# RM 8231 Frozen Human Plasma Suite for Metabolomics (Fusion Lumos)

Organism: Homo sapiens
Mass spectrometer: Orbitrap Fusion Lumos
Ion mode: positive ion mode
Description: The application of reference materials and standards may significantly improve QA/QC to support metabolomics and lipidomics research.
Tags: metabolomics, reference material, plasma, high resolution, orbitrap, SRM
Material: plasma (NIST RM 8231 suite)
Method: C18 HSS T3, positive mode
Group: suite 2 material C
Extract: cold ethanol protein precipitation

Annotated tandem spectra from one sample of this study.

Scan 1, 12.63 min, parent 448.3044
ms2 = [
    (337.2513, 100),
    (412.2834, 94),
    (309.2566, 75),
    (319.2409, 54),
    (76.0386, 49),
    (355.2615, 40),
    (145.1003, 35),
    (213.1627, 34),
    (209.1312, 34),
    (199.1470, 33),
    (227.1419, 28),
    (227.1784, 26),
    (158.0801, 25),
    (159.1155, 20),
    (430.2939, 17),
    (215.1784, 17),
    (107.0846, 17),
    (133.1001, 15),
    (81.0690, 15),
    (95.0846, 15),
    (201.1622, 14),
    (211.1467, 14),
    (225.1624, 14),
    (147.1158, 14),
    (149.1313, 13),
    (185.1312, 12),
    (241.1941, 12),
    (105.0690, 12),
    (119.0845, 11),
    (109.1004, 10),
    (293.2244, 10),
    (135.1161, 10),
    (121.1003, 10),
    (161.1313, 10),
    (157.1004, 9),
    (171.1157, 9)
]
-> [M+H-H2O]+, C26H43NO6, CC(CCC(=O)NCC(=O)O)C1CCC2C3C(O)CC4CC(O)CCC4(C)C3CC(O)C12C, glycocholic acid [level 2].
Peak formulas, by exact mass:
- 355.2615: C24H35O2+ (loss of C2H7NO3)
- 337.2513: C24H33O+
- 241.1941: C18H25+
- 227.1784: C17H23+
- 227.1419: C16H19O+
- 225.1624: C17H21+
- 213.1627: C16H21+
- 211.1467: C16H19+
- 209.1312: C16H17+
- 201.1622: C15H21+
- 199.1470: C15H19+
- 185.1312: C14H17+
- 171.1157: C13H15+
- 161.1313: C12H17+
- 159.1155: C12H15+
- 158.0801: C7H12NO3+
- 157.1004: C12H13+
- 147.1158: C11H15+
- 145.1003: C11H13+
- 135.1161: C10H15+
- 133.1001: C10H13+
- 121.1003: C9H13+
- 119.0845: C9H11+
- 109.1004: C8H13+
- 107.0846: C8H11+
- 105.0690: C8H9+
- 95.0846: C7H11+
- 81.0690: C6H9+
- 76.0386: C2H6NO2+

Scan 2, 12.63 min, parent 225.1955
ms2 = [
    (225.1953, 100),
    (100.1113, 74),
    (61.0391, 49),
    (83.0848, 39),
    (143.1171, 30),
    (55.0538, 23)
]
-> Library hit: Dicyclohexylurea; C13H24N2O; [M+H]+; O=C(NC1CCCCC1)NC1CCCCC1.
Peak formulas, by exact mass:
- 225.1953: C13H25N2O+ (precursor)
- 143.1171: C7H15N2O+ (loss of C6H10)
- 100.1113: C6H14N+
- 83.0848: C6H11+
- 55.0538: C4H7+

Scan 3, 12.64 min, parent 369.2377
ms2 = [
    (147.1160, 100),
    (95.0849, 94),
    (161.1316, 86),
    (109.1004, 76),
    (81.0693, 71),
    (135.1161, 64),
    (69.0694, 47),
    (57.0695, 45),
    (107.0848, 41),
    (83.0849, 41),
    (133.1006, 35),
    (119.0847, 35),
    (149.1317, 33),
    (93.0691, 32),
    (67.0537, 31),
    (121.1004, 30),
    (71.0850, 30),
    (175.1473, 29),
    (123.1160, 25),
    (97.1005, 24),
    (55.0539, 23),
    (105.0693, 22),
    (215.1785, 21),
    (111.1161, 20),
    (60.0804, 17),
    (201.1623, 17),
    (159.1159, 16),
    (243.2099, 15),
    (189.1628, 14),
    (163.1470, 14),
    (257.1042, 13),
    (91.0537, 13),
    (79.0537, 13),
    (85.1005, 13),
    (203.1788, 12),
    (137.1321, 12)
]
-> C22H34NaO3+; most likely C22H34O3 as [M+Na]+. No structure assigned. Estimated probability 0.94.
Candidates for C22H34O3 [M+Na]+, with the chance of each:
- 3Beta-Hydroxy-23,24-Bisnorchol-5-Enic Acid, CC(C(=O)O)C1CCC2C3CC=C4CC(O)CCC4(C)C3CCC12C 12%
- Androstanolone propionate, CCC(=O)OC1CCC2C3CCC4CC(=O)CCC4(C)C3CCC12C 7%
- COC(=O)CC1CCC2C3CC=C4CC(O)CCC4(C)C3CCC12C 5%
- not listed 76%
Peak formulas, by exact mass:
- 243.2099: C18H27+
- 215.1785: C16H23+
- 203.1788: C15H23+
- 201.1623: C15H21+
- 189.1628: C14H21+
- 175.1473: C13H19+
- 163.1470: C12H19+
- 161.1316: C12H17+
- 159.1159: C12H15+
- 149.1317: C11H17+
- 147.1160: C11H15+
- 137.1321: C10H17+
- 135.1161: C10H15+
- 133.1006: C10H13+
- 123.1160: C9H15+
- 121.1004: C9H13+
- 119.0847: C9H11+
- 111.1161: C8H15+
- 109.1004: C8H13+
- 107.0848: C8H11+
- 105.0693: C8H9+
- 97.1005: C7H13+
- 95.0849: C7H11+
- 93.0691: C7H9+
- 91.0537: C7H7+
- 85.1005: C6H13+
- 83.0849: C6H11+
- 81.0693: C6H9+
- 79.0537: C6H7+
- 71.0850: C5H11+
- 69.0694: C5H9+
- 67.0537: C5H7+
- 57.0695: C4H9+
- 55.0539: C4H7+

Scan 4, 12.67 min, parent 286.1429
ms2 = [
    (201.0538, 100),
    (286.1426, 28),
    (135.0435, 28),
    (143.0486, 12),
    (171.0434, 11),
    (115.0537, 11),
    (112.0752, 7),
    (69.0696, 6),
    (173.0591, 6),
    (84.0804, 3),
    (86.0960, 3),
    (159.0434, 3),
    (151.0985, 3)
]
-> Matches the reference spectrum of Piperine. Formula C17H19NO3, ion [M+H]+, structure O=C(C=CC=Cc1ccc2c(c1)OCO2)N1CCCCC1.
Peak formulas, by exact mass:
- 286.1426: C17H20NO3+ (precursor)
- 201.0538: C12H9O3+ (loss of C5H11N)
- 173.0591: C11H9O2+
- 171.0434: C11H7O2+
- 159.0434: C10H7O2+
- 143.0486: C10H7O+
- 135.0435: C8H7O2+
- 115.0537: C9H7+
- 112.0752: C6H10NO+
- 86.0960: C5H12N+
- 84.0804: C5H10N+ tetrahydropyridinium (piperidine type)
- 69.0696: C5H9+

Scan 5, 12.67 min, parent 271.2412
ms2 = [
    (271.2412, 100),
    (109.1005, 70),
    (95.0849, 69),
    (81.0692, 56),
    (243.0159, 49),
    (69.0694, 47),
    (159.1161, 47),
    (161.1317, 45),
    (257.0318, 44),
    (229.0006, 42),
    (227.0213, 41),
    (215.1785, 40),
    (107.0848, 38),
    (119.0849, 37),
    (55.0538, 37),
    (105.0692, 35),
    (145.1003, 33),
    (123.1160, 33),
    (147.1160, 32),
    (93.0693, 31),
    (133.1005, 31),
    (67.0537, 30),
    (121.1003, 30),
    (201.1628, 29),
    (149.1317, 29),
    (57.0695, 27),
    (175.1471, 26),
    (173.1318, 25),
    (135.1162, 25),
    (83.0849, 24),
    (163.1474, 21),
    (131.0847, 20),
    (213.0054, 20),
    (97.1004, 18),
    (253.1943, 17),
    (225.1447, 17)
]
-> Composition C20H31+; not identified further. Estimated probability 1.00.
Peak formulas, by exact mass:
- 271.2412: C20H31+ (precursor)
- 215.1785: C16H23+ (loss of C4H8)
- 201.1628: C15H21+ (loss of C5H10)
- 175.1471: C13H19+ (loss of C7H12)
- 173.1318: C13H17+ (loss of C7H14)
- 163.1474: C12H19+
- 161.1317: C12H17+
- 159.1161: C12H15+
- 149.1317: C11H17+
- 147.1160: C11H15+
- 145.1003: C11H13+
- 135.1162: C10H15+
- 133.1005: C10H13+
- 131.0847: C10H11+
- 123.1160: C9H15+
- 121.1003: C9H13+
- 119.0849: C9H11+
- 109.1005: C8H13+
- 107.0848: C8H11+
- 105.0692: C8H9+
- 97.1004: C7H13+
- 95.0849: C7H11+
- 93.0693: C7H9+
- 83.0849: C6H11+
- 81.0692: C6H9+
- 69.0694: C5H9+
- 67.0537: C5H7+
- 57.0695: C4H9+
- 55.0538: C4H7+

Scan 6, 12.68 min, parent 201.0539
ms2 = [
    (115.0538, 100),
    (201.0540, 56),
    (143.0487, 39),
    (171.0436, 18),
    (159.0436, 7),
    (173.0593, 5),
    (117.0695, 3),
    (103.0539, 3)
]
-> Composition C12H9O3+; not identified further. Estimated probability 1.00.
Candidates, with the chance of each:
- Piperic Acid, O=C(O)C=CC=Cc1ccc2c(c1)OCO2 as [M+H-H2O]+ 30%
- 4-(1,3-benzodioxol-5-ylmethylidene)cyclobut-2-en-1-one, O=C1C=CC1=Cc1ccc2c(c1)OCO2 as [M+H]+ 3%
- not listed 67%
Peak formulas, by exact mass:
- 201.0540: C12H9O3+ (precursor)
- 173.0593: C11H9O2+ (loss of CO)
- 171.0436: C11H7O2+ (loss of CH2O)
- 159.0436: C10H7O2+ (loss of C2H2O)
- 143.0487: C10H7O+ (loss of C2H2O2)
- 115.0538: C9H7+ (loss of C3H2O3)

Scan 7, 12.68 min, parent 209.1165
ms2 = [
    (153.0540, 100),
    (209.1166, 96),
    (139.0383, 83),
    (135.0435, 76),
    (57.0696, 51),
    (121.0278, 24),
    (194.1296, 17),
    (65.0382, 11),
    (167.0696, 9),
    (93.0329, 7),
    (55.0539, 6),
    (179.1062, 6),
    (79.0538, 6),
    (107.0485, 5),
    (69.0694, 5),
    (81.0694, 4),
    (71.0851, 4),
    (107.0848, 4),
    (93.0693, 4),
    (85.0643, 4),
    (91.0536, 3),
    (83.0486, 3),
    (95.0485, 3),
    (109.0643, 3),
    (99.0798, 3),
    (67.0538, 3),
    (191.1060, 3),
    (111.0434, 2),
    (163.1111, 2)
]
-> Composition C12H17O3+; not identified further. Estimated probability 0.99.
Peak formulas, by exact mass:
- 209.1166: C12H17O3+ (precursor)
- 179.1062: C11H15O2+ (loss of CH2O)
- 167.0696: C9H11O3+ (loss of C3H6)
- 153.0540: C8H9O3+ (loss of C4H8)
- 139.0383: C7H7O3+ (loss of C5H10)
- 135.0435: C8H7O2+ (loss of C4H10O)
- 121.0278: C7H5O2+ (loss of C5H12O)
- 107.0485: C7H7O+
- 93.0329: C6H5O+
- 81.0694: C6H9+
- 79.0538: C6H7+
- 71.0851: C5H11+
- 69.0694: C5H9+
- 65.0382: C5H5+
- 57.0696: C4H9+
- 55.0539: C4H7+

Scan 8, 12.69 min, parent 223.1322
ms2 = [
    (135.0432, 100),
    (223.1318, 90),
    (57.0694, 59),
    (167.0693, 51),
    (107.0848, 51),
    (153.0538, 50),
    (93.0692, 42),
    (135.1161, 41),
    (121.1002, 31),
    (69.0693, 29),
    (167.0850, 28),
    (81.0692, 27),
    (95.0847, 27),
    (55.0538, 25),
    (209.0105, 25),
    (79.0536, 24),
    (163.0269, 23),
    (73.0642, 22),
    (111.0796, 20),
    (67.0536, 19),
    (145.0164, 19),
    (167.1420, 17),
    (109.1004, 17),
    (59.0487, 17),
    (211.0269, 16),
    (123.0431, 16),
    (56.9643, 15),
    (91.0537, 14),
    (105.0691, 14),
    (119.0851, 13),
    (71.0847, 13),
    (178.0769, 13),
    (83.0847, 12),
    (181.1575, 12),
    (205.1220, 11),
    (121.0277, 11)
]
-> Composition C13H19O3+; not identified further. Estimated probability 0.99.
Peak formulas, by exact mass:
- 223.1318: C13H19O3+ (precursor)
- 167.1420: C11H19O+ (loss of C2O2)
- 167.0693: C9H11O3+ (loss of C4H8)
- 153.0538: C8H9O3+ (loss of C5H10)
- 135.1161: C10H15+ (loss of C3H4O3)
- 135.0432: C8H7O2+ (loss of C5H12O)
- 123.0431: C7H7O2+
- 121.1002: C9H13+
- 121.0277: C7H5O2+
- 119.0851: C9H11+
- 111.0796: C7H11O+
- 109.1004: C8H13+
- 107.0848: C8H11+
- 105.0691: C8H9+
- 95.0847: C7H11+
- 93.0692: C7H9+
- 91.0537: C7H7+
- 83.0847: C6H11+
- 81.0692: C6H9+
- 79.0536: C6H7+
- 73.0642: C4H9O+
- 71.0847: C5H11+
- 69.0693: C5H9+
- 67.0536: C5H7+
- 59.0487: C3H7O+
- 57.0694: C4H9+
- 55.0538: C4H7+

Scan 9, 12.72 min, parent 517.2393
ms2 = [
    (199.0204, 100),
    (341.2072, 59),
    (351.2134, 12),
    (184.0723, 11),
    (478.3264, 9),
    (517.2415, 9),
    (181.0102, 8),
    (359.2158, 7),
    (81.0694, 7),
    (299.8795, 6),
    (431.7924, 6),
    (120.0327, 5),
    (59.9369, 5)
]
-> C26H38NaO9+; most likely C26H38O9 as [M+Na]+. No structure assigned. Estimated probability 0.93.
Peak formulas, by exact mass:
- 517.2415: C26H38NaO9+ (precursor)
- 359.2158: C20H32NaO4+
- 351.2134: C20H31O5+
- 341.2072: C20H30NaO3+
- 199.0204: C6H8NaO6+
- 184.0723: C9H12O4+•
- 181.0102: C6H6NaO5+
- 81.0694: C6H9+

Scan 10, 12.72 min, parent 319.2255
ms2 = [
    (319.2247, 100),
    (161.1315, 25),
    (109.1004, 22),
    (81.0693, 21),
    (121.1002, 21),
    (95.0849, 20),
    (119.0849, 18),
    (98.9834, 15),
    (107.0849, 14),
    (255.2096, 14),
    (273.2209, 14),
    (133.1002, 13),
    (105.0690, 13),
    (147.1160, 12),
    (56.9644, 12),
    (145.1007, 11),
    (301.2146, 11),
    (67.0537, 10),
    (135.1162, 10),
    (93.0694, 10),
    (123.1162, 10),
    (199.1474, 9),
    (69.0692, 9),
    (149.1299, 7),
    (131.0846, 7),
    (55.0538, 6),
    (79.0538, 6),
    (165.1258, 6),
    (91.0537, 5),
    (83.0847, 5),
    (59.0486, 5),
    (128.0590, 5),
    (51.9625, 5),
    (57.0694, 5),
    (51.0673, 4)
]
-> Composition C20H31O3+; not identified further. Estimated probability 1.00.
Peak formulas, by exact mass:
- 319.2247: C20H31O3+ (precursor)
- 301.2146: C20H29O2+ (loss of H2O)
- 255.2096: C19H27+ (loss of CH2O2 + H2O)
- 199.1474: C15H19+
- 165.1258: C11H17O+
- 161.1315: C12H17+
- 147.1160: C11H15+
- 145.1007: C11H13+
- 135.1162: C10H15+
- 133.1002: C10H13+
- 131.0846: C10H11+
- 123.1162: C9H15+
- 121.1002: C9H13+
- 119.0849: C9H11+
- 109.1004: C8H13+
- 107.0849: C8H11+
- 105.0690: C8H9+
- 95.0849: C7H11+
- 93.0694: C7H9+
- 91.0537: C7H7+
- 83.0847: C6H11+
- 81.0693: C6H9+
- 79.0538: C6H7+
- 69.0692: C5H9+
- 67.0537: C5H7+
- 59.0486: C3H7O+
- 57.0694: C4H9+
- 55.0538: C4H7+

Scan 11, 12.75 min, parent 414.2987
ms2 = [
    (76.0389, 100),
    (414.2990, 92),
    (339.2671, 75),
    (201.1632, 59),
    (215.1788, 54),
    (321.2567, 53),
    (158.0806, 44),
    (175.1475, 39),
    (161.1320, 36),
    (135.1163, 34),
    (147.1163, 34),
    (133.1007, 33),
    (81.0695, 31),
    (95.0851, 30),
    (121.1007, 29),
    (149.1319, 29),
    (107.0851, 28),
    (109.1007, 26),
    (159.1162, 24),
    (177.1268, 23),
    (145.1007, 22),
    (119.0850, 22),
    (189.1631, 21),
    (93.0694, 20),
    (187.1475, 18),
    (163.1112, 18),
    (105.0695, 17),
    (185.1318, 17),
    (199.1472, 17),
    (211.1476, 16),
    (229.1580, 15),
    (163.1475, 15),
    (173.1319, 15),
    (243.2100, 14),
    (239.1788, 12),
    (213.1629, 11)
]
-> Composition C26H40NO3+; not identified further. Estimated probability 1.00.
Peak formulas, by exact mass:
- 414.2990: C26H40NO3+ (precursor)
- 229.1580: C16H21O+
- 215.1788: C16H23+
- 213.1629: C16H21+
- 211.1476: C16H19+
- 201.1632: C15H21+
- 199.1472: C15H19+
- 189.1631: C14H21+
- 187.1475: C14H19+
- 185.1318: C14H17+
- 177.1268: C12H17O+
- 175.1475: C13H19+
- 173.1319: C13H17+
- 163.1475: C12H19+
- 163.1112: C11H15O+
- 161.1320: C12H17+
- 159.1162: C12H15+
- 158.0806: C7H12NO3+
- 149.1319: C11H17+
- 147.1163: C11H15+
- 145.1007: C11H13+
- 135.1163: C10H15+
- 133.1007: C10H13+
- 121.1007: C9H13+
- 119.0850: C9H11+
- 109.1007: C8H13+
- 107.0851: C8H11+
- 105.0695: C8H9+
- 95.0851: C7H11+
- 93.0694: C7H9+
- 81.0695: C6H9+
- 76.0389: C2H6NO2+

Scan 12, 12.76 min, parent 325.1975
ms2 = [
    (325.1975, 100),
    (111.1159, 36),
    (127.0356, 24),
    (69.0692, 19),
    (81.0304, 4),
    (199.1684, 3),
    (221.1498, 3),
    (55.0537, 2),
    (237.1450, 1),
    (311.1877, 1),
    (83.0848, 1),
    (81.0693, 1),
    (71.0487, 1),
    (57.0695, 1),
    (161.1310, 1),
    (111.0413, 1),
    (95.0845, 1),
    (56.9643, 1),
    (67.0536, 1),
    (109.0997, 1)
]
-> C16H30NaO5+; most likely C16H30O5 as [M+Na]+. No structure assigned. Likely class: Carboxylic acids and derivatives. Estimated probability 0.99.
Peak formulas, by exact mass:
- 325.1975: C16H30NaO5+ (precursor)
- 237.1450: C12H22NaO3+ (loss of C4H8O2)
- 221.1498: C12H22NaO2+
- 199.1684: C12H23O2+
- 127.0356: C4H8NaO3+
- 111.1159: C8H15+
- 81.0304: C3H6NaO+
- 69.0692: C5H9+
- 55.0537: C4H7+

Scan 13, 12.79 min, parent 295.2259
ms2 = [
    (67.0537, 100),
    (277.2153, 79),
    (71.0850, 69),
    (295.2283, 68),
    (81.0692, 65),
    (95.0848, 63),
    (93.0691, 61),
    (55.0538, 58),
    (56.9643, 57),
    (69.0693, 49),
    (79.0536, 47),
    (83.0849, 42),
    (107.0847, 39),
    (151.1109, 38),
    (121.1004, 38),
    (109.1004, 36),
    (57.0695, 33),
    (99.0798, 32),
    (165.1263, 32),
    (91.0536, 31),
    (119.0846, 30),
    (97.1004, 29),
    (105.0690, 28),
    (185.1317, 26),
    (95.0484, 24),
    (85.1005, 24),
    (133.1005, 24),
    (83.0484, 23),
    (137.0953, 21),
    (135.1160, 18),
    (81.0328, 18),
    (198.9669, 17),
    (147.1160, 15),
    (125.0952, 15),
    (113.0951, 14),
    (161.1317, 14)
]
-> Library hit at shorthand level: FA 18:3;O | C18H30O3 | [M+H]+.
Peak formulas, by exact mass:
- 165.1263: C11H17O+
- 161.1317: C12H17+
- 151.1109: C10H15O+
- 147.1160: C11H15+
- 137.0953: C9H13O+
- 135.1160: C10H15+
- 133.1005: C10H13+
- 125.0952: C8H13O+
- 121.1004: C9H13+
- 119.0846: C9H11+
- 113.0951: C7H13O+
- 109.1004: C8H13+
- 107.0847: C8H11+
- 105.0690: C8H9+
- 99.0798: C6H11O+
- 97.1004: C7H13+
- 95.0848: C7H11+
- 95.0484: C6H7O+
- 93.0691: C7H9+
- 91.0536: C7H7+
- 85.1005: C6H13+
- 83.0849: C6H11+
- 83.0484: C5H7O+
- 81.0692: C6H9+
- 81.0328: C5H5O+
- 79.0536: C6H7+
- 71.0850: C5H11+
- 69.0693: C5H9+
- 67.0537: C5H7+
- 57.0695: C4H9+
- 55.0538: C4H7+

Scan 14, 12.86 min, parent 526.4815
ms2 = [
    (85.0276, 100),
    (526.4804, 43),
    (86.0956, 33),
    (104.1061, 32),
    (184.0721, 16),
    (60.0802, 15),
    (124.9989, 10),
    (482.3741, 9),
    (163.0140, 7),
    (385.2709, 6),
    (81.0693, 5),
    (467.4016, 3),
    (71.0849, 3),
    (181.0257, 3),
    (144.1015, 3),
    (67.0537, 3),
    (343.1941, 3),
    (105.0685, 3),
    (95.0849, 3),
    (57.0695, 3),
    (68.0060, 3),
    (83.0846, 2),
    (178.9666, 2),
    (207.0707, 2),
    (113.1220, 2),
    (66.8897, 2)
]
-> Composition C32H64NO4+; not identified further. Likely class: Fatty Acyls. Estimated probability 0.99.
Peak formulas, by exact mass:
- 526.4804: C32H64NO4+ (precursor)
- 104.1061: C5H14NO+
- 86.0956: C5H12N+
- 85.0276: C4H5O2+
- 81.0693: C6H9+
- 60.0802: C3H10N+

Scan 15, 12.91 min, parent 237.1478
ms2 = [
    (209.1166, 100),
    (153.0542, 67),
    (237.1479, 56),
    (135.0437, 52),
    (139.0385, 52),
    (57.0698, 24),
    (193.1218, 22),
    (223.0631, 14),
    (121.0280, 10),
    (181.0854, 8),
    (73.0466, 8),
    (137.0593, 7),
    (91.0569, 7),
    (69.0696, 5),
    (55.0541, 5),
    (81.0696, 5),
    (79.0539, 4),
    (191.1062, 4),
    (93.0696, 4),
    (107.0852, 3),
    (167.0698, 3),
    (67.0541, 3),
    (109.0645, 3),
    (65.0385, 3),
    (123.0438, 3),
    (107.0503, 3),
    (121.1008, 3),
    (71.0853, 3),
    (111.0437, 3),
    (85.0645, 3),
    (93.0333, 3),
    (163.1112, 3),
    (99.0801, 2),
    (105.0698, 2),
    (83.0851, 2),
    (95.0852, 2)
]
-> Composition C14H21O3+; not identified further. Possibly formed in the source. Estimated probability 1.00.
Peak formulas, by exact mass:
- 237.1479: C14H21O3+ (precursor)
- 209.1166: C12H17O3+ (loss of C2H4)
- 193.1218: C12H17O2+ (loss of C2H4O)
- 181.0854: C10H13O3+ (loss of C4H8)
- 153.0542: C8H9O3+ (loss of C6H12)
- 139.0385: C7H7O3+ (loss of C7H14)
- 137.0593: C8H9O2+
- 135.0437: C8H7O2+
- 121.0280: C7H5O2+
- 81.0696: C6H9+
- 79.0539: C6H7+
- 69.0696: C5H9+
- 57.0698: C4H9+
- 55.0541: C4H7+

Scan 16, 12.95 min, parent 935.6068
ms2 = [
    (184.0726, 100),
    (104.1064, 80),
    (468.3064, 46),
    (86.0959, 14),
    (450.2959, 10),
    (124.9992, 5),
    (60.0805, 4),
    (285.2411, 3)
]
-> Composition C44H93N2O14P2+; not identified further. Estimated probability 0.98.
Peak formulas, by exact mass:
- 184.0726: C5H15NO4P+
- 124.9992: C2H6O4P+
- 104.1064: C5H14NO+
- 86.0959: C5H12N+
- 60.0805: C3H10N+

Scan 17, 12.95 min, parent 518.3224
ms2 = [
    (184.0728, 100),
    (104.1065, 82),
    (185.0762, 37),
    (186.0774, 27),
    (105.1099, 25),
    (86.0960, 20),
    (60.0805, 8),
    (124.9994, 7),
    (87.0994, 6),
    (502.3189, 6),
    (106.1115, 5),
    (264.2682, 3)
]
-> Lipid: LPC 18:3 (C26H48NO7P, [M+H]+).
Peak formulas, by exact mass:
- 184.0728: C5H15NO4P+
- 124.9994: C2H6O4P+
- 104.1065: C5H14NO+
- 86.0960: C5H12N+
- 60.0805: C3H10N+

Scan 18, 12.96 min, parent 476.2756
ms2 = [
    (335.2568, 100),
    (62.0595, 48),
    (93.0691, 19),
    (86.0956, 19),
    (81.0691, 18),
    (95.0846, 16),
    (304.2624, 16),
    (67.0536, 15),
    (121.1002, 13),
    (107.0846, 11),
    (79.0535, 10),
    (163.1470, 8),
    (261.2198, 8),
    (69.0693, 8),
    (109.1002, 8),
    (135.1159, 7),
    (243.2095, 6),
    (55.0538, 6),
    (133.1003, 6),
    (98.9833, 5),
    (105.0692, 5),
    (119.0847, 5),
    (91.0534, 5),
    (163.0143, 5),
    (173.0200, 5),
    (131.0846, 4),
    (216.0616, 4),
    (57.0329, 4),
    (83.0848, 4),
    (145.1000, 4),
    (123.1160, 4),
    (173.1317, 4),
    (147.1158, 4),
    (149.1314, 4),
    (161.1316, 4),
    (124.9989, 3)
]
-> [M+H]+ of LPE 18:3, C23H42NO7P (rule-based lipid annotation).
Peak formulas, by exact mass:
- 261.2198: C18H29O+
- 243.2095: C18H27+
- 216.0616: C5H15NO6P+
- 173.0200: C3H10O6P+
- 163.1470: C12H19+
- 163.0143: C5H8O4P+
- 145.1000: C11H13+
- 135.1159: C10H15+
- 133.1003: C10H13+
- 131.0846: C10H11+
- 123.1160: C9H15+
- 121.1002: C9H13+
- 119.0847: C9H11+
- 109.1002: C8H13+
- 107.0846: C8H11+
- 105.0692: C8H9+
- 98.9833: H4O4P+
- 95.0846: C7H11+
- 93.0691: C7H9+
- 91.0534: C7H7+
- 83.0848: C6H11+
- 81.0691: C6H9+
- 79.0535: C6H7+
- 69.0693: C5H9+
- 67.0536: C5H7+
- 62.0595: C2H8NO+
- 57.0329: C3H5O+
- 55.0538: C4H7+
